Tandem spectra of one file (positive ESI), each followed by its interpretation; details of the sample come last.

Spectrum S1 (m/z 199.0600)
140.047;100 "C7H8O3+•"|155.070;34 "C8H11O3+ (loss of CO2)"|135.081;34|74.097;31|95.049;29 "C6H7O+ (loss of C3H4O4)"|153.091;26|93.070;23 "C7H9+ (loss of C2H2O5)"|181.086;21|123.044;19 "C7H7O2+ (loss of C2H4O3)"|107.086;17|
163.075;16|69.070;15 "C5H9+ (loss of C4H2O5)"|135.117;13|81.070;12 "C6H9+ (loss of C3H2O5)"|100.076;10|139.075;10|83.086;9 "C6H11+ (loss of C3O5)"|126.972;9|153.055;9 "C8H9O3+ (loss of CH2O2)"|95.086;9|
121.101;8|125.096;8|181.122;8|97.065;8 "C6H9O+ (loss of C3H2O4)"|79.054;8 "C6H7+ (loss of C3H4O5)"|67.055;8 "C5H7+ (loss of C4H4O5)"|163.112;8|55.055;8 "C4H7+ (loss of C5H4O5)"
Annotation?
Likely formula C9H10O5 ([M+H]+, ion C9H11O5+). Likely class: Benzene and substituted derivatives. RT 8.7 min.
Ranked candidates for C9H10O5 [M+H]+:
- Syringic acid, COc1cc(C(=O)O)cc(OC)c1O, p=0.18
- 3-Hydroxy-4,5-dimethoxybenzoic acid, COc1cc(C(=O)O)cc(O)c1OC, p=0.14
- none of these, p=0.68

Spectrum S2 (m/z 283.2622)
57.070;100 "C4H9+"|71.086;92 "C5H11+"|95.086;89 "C7H11+ (loss of C11H24O2)"|83.086;83 "C6H11+"|69.070;81 "C5H9+"|97.101;76 "C7H13+ (loss of C11H22O2)"|121.101;65 "C9H13+ (loss of C9H22O2)"|81.070;63 "C6H9+"|135.117;58 "C10H15+ (loss of C8H20O2)"|107.085;53 "C8H11+ (loss of C10H24O2)"|
247.242;47 "C18H31+ (loss of 2 H2O)"|85.101;47 "C6H13+ (loss of C12H22O2)"|149.133;44 "C11H17+ (loss of C7H18O2)"|93.070;43 "C7H9+ (loss of C11H26O2)"|89.060;43|109.101;39 "C8H13+ (loss of C10H22O2)"|97.065;38 "C6H9O+ (loss of C12H26O)"|55.055;30 "C4H7+"|125.096;28 "C8H13O+ (loss of C10H22O)"|163.148;28|
67.055;28 "C5H7+"|111.081;27 "C7H11O+ (loss of C11H24O)"|139.112;27 "C9H15O+ (loss of C9H20O)"|265.253;25 "C18H33O+ (loss of H2O)"|177.164;25|123.117;25 "C9H15+ (loss of C9H20O2)"|111.117;24 "C8H15+ (loss of C10H20O2)"|153.128;19 "C10H17O+ (loss of C8H18O)"
Best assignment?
Ion formula C18H35O2+; adduct and structure open. Likely class: Fatty Acyls. RT 8.7 min.

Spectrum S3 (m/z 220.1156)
91.054;100 "C7H7+ (loss of C2H11NO5)"|90.055;91 "C3H8NO2+ (loss of C6H10O3)"|102.055;88 "C4H8NO2+ (loss of C5H10O3)"|84.045;71 "C4H6NO+ (loss of C5H12O4)"|202.107;32 "C9H16NO4+ (loss of H2O)"|220.118;25 "C9H18NO5+ precursor"|120.081;22 "C8H10N+ (loss of CH8O5)"|119.086;21|136.076;21 "C8H10NO+ (loss of CH8O4)"|184.097;21 "C9H14NO3+ (loss of 2 H2O)"|
131.049;18 "C9H7O+ (loss of H11NO4)"|95.086;18 "C7H11+ (loss of C2H7NO5)"|159.117;17|105.070;16 "C8H9+ (loss of CH9NO5)"|131.085;15|161.133;15|74.060;14 "C3H8NO+ (loss of C6H10O4)"|95.049;14 "C6H7O+ (loss of C3H11NO4)"|146.059;14|86.060;13 "C4H8NO+ (loss of C5H10O4)"|
107.086;10 "C8H11+ (loss of CH7NO5)"|121.101;8|93.070;8 "C7H9+ (loss of C2H9NO5)"|201.128;8|105.034;8 "C7H5O+ (loss of C2H13NO4)"|116.034;8 "C4H6NO3+ (loss of C5H12O2)"|145.101;8|133.101;8
Annotation?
Ion formula C9H18NO5+; adduct and structure open. RT 8.8 min.

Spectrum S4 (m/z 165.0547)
147.044;100 "C9H7O2+ (loss of H2O)"|123.044;34 "C7H7O2+ (loss of C2H2O)"|119.049;32 "C8H7O+ (loss of CH2O2)"|138.055;19|91.054;18 "C7H7+ (loss of C2H2O3)"|137.060;15 "C8H9O2+ (loss of CO)"|95.049;14 "C6H7O+ (loss of C3H2O2)"|165.055;14 "C9H9O3+ precursor"|119.086;13|67.055;13|
137.096;13|120.081;11|142.967;10|105.070;6|147.081;6|109.101;6|105.034;5 "C7H5O+ (loss of C2H4O2)"|146.060;5|93.070;5 "C7H9+ (loss of C2O3)"|81.070;4 "C6H9+ (loss of C3O3)"|
148.049;4|95.086;4|122.027;4|136.076;4|103.054;3|109.065;3 "C7H9O+ (loss of C2O2)"|79.055;3 "C6H7+ (loss of C3H2O3)"|123.081;3
What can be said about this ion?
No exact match. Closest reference: 3,4-dihydroxyphenylglycol, OCC(O)c1ccc(O)c(O)c1 ([M+H-H2O]+ 153.0546), shifted by +12.0000 (+C). Ion formula C9H9O3+. The link is tentative. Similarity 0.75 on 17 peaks. RT 8.8 min.

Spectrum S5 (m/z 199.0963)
140.047;100 "C7H8O3+•"|135.080;32 "C9H11O+ (loss of CH2O2 + H2O)"|95.049;31 "C6H7O+ (loss of C4H8O3)"|74.097;27|155.070;27 "C8H11O3+ (loss of C2H4O)"|153.091;25 "C9H13O2+ (loss of CH2O2)"|123.044;20 "C7H7O2+ (loss of C3H8O2)"|181.085;20 "C10H13O3+ (loss of H2O)"|107.086;19 "C8H11+ (loss of C2H4O4)"|93.070;18 "C7H9+ (loss of C3H6O4)"|
163.075;15 "C10H11O2+ (loss of 2 H2O)"|81.070;13 "C6H9+ (loss of C4H6O4)"|69.070;12 "C5H9+ (loss of C5H6O4)"|83.086;11 "C6H11+ (loss of C4H4O4)"|135.117;10|95.086;10 "C7H11+ (loss of C3H4O4)"|100.076;10|121.101;10 "C9H13+ (loss of CH2O4)"|125.096;10 "C8H13O+ (loss of C2H2O3)"|139.075;9 "C8H11O2+ (loss of C2H4O2)"|
153.055;8 "C8H9O3+ (loss of C2H6O)"|67.055;8 "C5H7+ (loss of C5H8O4)"|97.101;8 "C7H13+ (loss of C3H2O4)"|55.055;8 "C4H7+ (loss of C6H8O4)"|181.121;7|140.070;7|117.070;7 "C9H9+ (loss of CH6O4)"|181.050;7
Identity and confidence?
Likely formula C10H14O4 ([M+H]+, ion C10H15O4+). RT 8.9 min.

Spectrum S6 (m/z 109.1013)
81.070;100 "C6H9+ (loss of C2H4)"|67.055;89 "C5H7+ (loss of C3H6)"|67.935;88|109.101;59 "C8H13+ precursor"|79.054;51 "C6H7+ (loss of C2H6)"|81.034;28|80.058;26|87.004;22|94.041;21|53.039;19 "C4H5+ (loss of C4H8)"|
107.049;17|91.054;16|85.007;15|68.935;8|105.003;8|85.945;7|55.055;6 "C4H7+ (loss of C4H6)"|96.053;6|68.943;6|65.039;5 "C5H5+ (loss of C3H8)"|
95.049;5
Annotation?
Ion formula C8H13+; adduct and structure open. May be an in-source fragment. RT 8.9 min.

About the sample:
Organism: Homo sapiens
Mass spectrometer: Q Exactive
Study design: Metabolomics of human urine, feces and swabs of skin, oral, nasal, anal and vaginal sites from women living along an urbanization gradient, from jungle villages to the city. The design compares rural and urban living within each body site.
Run details: extract: methanol; method: C18 positive ESI, Q Exactive; material: urine; clinical group: healthy
Project: Amerindians UrbanizationGradient
Keywords: feces, urine, skin, urban
